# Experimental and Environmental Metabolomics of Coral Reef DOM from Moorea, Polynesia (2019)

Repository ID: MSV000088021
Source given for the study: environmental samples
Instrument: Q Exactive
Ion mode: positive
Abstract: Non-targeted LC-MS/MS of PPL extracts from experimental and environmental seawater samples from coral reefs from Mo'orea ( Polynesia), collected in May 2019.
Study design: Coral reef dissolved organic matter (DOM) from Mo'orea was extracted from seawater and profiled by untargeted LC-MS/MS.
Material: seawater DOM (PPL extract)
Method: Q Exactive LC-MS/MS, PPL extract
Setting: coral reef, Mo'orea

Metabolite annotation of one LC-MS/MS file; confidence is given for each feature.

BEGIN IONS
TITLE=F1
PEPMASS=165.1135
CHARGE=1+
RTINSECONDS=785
83.0605 93 C4H7N2+ (loss of C4H6N2)
91.0545 2
95.0494 4
100.0247 2
101.0253 4
105.0699 2
107.0604 28 C6H7N2+ (loss of C2H6N2)
109.0649 3
119.0857 5
123.0808 2
124.0870 58 C6H10N3+ (loss of C2H3N)
141.1755 2
147.0807 4
148.0870 56 C8H10N3+ (loss of NH3)
165.1138 100 C8H13N4+ precursor
END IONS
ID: The ion is C8H13N4+. Confidence 1.00.

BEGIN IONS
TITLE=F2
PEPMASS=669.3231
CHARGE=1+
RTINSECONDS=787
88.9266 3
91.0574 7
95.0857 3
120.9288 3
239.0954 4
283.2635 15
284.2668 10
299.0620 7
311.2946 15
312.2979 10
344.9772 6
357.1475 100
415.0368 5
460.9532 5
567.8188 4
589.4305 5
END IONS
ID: Unknown.

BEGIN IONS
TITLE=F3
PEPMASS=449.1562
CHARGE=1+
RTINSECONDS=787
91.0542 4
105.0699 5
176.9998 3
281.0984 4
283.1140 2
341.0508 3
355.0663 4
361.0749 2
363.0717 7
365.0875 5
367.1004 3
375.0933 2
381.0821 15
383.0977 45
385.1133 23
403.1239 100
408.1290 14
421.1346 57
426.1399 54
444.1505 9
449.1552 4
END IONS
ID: No confident match or formula.
